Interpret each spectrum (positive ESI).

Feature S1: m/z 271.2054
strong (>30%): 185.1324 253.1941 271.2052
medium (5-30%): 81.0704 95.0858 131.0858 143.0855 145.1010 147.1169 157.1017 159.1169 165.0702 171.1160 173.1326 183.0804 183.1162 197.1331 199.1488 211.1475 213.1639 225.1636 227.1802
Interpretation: Composition C19H27O+; not identified further. (p = 1.00). RT 4.3 min.

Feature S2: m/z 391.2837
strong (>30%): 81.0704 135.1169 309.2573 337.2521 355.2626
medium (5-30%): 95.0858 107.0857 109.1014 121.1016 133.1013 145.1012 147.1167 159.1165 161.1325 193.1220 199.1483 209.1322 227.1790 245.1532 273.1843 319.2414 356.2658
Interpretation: Composition C24H39O4+; not identified further. Likely class: Steroids and steroid derivatives. (p = 1.00). RT 4.4 min.

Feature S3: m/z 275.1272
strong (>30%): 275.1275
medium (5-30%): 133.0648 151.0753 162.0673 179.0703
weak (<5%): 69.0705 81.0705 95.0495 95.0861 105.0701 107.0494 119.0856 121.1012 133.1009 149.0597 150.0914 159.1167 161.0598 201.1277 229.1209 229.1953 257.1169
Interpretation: Composition C16H19O4+; not identified further. (p = 1.00). RT 4.4 min.

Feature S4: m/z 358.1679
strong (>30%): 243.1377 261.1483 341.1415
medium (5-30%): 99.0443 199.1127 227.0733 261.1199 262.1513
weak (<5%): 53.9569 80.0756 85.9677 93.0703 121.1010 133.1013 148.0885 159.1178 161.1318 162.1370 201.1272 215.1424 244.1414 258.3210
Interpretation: C17H28NO5S+; most likely C17H24O5S as [M+NH4]+. No structure assigned. (p = 0.96). RT 4.4 min.

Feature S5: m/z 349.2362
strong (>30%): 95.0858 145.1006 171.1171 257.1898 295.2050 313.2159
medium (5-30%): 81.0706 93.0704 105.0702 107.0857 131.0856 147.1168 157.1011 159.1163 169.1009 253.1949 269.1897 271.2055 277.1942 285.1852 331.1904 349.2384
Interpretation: Composition C21H33O4+; not identified further. Likely class: Steroids and steroid derivatives. (p = 1.00). RT 4.4 min.

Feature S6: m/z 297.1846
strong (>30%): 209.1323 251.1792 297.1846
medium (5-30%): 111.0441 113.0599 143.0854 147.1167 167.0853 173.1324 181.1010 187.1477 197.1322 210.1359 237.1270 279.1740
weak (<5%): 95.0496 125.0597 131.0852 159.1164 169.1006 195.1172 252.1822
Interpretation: Composition C20H25O2+; not identified further. (p = 1.00). RT 4.5 min.

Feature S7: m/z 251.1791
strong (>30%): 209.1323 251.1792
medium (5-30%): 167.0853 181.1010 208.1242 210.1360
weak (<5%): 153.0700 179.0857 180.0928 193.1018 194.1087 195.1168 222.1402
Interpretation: Composition C19H23+; not identified further. (p = 1.00). RT 4.5 min.

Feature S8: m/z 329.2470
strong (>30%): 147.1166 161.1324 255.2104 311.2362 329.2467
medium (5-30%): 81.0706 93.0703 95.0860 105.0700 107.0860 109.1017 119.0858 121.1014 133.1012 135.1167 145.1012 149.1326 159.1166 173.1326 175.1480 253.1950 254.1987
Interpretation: Composition C22H33O2+; not identified further. Likely class: Steroids and steroid derivatives. (p = 1.00). RT 4.5 min.

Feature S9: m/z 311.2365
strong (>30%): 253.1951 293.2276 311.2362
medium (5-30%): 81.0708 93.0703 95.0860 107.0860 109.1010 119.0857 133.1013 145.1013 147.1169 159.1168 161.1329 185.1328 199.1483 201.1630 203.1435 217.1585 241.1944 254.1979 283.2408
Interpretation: Composition C22H31O+; not identified further. (p = 0.99). RT 4.5 min.

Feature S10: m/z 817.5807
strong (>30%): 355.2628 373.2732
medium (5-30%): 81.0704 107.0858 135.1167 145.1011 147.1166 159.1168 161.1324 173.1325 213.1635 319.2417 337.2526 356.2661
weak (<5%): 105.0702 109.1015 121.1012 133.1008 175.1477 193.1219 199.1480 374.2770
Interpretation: Composition C48H81O10+; not identified further. Likely class: Steroids and steroid derivatives. (p = 1.00). RT 4.5 min.
Ranked candidates for C24H40O5 [2M+H]+: Muricholic acid, CC(CCC(=O)O)C1CCC2C3C(O)C(O)C4CC(O)CCC4(C)C3CCC12C, p=0.30 | none of these, p=0.70

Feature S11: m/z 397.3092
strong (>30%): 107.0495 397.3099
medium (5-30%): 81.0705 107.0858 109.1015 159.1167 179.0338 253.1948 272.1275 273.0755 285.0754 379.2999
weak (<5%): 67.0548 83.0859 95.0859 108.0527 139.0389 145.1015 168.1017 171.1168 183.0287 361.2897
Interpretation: Tentative composition C27H41O2+. (p = 0.70). RT 4.5 min.

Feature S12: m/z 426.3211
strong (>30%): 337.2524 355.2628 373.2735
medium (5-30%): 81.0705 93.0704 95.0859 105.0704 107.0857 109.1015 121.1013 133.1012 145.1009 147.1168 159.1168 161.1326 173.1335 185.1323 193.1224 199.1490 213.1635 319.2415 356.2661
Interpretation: Formula C24H40O5, ion [M+NH4]+. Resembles cholic acid (CC(CCC(=O)O)C1CCC2C3C(O)CC4CC(O)CCC4(C)C3CC(O)C12C) but not peak for peak; possibly an isomer. (Steroids and steroid derivatives). RT 4.5 min.

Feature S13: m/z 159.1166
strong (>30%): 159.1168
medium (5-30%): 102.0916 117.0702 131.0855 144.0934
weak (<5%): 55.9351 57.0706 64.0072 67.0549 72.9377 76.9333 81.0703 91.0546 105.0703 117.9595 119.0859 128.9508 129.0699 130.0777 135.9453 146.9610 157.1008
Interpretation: Composition C12H15+; not identified further. (p = 1.00). RT 4.6 min.
Ranked candidates for C12H16O [M+H-H2O]+: 4,6-dimethyl-1,2,3,4-tetrahydronaphthalen-1-ol, Cc1ccc2c(c1)C(C)CCC2O, p=0.09 | 1,6-dimethyl-3,4-dihydro-2H-naphthalen-1-ol, Cc1ccc2c(c1)CCCC2(C)O, p=0.09 | 4,5-dimethyl-1,2,3,4-tetrahydronaphthalen-1-ol, Cc1cccc2c1C(C)CCC2O, p=0.05 | 2,2,5-trimethyl-1,3-dihydroinden-1-ol, Cc1ccc2c(c1)CC(C)(C)C2O, p=0.03 | none of these, p=0.74

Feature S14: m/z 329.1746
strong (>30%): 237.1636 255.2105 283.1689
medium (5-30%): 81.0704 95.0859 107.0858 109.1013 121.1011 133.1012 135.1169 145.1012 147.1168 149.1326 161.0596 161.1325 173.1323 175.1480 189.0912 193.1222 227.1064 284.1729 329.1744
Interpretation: Composition C20H25O4+; not identified further. (p = 1.00). RT 4.6 min.

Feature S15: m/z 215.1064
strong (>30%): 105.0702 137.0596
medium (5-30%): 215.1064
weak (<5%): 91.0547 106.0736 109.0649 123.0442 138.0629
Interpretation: Composition C14H15O2+; not identified further. Likely class: Stilbenes. (p = 1.00). RT 4.6 min.

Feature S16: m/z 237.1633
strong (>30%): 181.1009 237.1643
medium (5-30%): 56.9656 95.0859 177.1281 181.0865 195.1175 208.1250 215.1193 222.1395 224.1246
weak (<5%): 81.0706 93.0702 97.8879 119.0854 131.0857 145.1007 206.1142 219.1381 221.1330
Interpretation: Composition C18H21+; not identified further. (p = 0.93). RT 4.6 min.

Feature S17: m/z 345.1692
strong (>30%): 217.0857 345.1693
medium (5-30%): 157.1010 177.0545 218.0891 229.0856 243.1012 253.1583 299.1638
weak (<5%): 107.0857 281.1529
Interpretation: Composition C20H25O5+; not identified further. Likely class: Prenol lipids. (p = 1.00). RT 4.6 min.

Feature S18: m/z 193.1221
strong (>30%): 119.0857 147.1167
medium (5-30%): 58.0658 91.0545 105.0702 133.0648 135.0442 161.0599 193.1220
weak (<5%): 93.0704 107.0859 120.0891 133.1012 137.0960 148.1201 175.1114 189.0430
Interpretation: C12H17O2+; most likely C12H16O2 as [M+H]+. No structure assigned. (p = 0.90). RT 4.6 min.

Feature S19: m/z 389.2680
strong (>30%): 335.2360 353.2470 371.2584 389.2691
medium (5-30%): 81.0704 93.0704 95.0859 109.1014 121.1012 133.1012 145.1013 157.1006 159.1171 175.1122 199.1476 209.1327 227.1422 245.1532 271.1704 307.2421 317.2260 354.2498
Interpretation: Composition C24H37O4+; not identified further. Likely class: Steroids and steroid derivatives. (p = 1.00). RT 4.6 min.

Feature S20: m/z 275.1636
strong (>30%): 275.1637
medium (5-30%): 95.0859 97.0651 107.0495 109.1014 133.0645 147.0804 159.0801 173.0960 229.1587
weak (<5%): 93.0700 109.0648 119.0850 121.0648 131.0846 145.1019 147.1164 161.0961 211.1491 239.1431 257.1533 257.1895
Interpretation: C17H23O3+; most likely C17H22O3 as [M+H]+. No structure assigned. Likely class: Prenol lipids. (p = 0.98). RT 4.6 min.
Ranked candidates for C17H22O3 [M+H]+: Podocarpic acid, CC1(C(=O)O)CCCC2(C)c3cc(O)ccc3CCC12, p=0.62 | 13-Hydroxy-8,11,13-podocarpatrien-18-oic acid, CC1(C(=O)O)CCCC2(C)c3ccc(O)cc3CCC12, p=0.09 | CC12CCC(=O)C=C1CCC1C2=CCCC1(C)C(=O)O, p=0.07 | none of these, p=0.22

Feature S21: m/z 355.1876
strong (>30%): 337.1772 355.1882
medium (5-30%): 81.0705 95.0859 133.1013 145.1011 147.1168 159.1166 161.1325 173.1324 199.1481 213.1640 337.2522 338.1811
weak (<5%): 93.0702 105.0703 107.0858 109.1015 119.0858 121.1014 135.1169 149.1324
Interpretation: C20H28NaO4+; most likely C20H28O4 as [M+Na]+. No structure assigned. (p = 0.95). RT 4.6 min.

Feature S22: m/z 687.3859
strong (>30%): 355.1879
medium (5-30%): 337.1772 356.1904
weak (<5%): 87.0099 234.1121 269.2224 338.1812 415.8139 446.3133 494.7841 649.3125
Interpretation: Composition C40H56NaO8+; not identified further. (p = 0.96). RT 4.6 min.

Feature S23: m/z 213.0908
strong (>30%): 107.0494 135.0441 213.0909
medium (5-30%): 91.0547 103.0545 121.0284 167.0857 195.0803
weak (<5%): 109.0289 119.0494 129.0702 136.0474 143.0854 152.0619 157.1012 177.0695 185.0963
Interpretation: Composition C14H13O2+; not identified further. Likely class: Stilbenes. (p = 1.00). RT 4.6 min.

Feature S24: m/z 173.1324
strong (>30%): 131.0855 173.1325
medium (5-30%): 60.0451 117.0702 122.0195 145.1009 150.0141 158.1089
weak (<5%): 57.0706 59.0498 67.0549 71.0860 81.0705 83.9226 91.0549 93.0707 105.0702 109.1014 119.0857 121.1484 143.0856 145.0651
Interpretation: Composition C13H17+; not identified further. (p = 1.00). RT 4.7 min.
Ranked candidates: 4,6,7-trimethyl-1,2,3,4-tetrahydronaphthalen-1-ol, Cc1cc2c(cc1C)C(O)CCC2C as [M+H-H2O]+, p=0.10 | 2,2,4,7-tetramethyl-1,3-dihydroinden-1-ol, Cc1ccc(C)c2c1CC(C)(C)C2O as [M+H-H2O]+, p=0.04 | 1,1,6-Trimethyl-1,2-dihydronaphthalene, Cc1ccc2c(c1)C=CCC2(C)C as [M+H]+, p=0.03 | none of these, p=0.83

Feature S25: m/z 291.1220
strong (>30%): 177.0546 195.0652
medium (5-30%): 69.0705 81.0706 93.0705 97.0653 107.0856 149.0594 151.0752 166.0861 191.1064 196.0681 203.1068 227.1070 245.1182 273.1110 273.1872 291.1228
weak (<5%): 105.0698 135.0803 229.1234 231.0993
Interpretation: C16H19O5+; most likely C16H18O5 as [M+H]+. No structure assigned. (p = 0.80). RT 4.7 min.

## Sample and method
Source: Rattus norvegicus
MS platform: Q Exactive
Material: feces
Latitude and longitude as deposited: 42.06 N, 87.67 W
Strain: Sprague Dawley
Time: time point 2
Extract: methanol-water methanol-water (1:1)
Method: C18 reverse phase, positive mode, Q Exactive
Treatment: prebiotic diet (GOS and polydextrose)
Dataset: ONR Primary - Stool and Plasma
Repository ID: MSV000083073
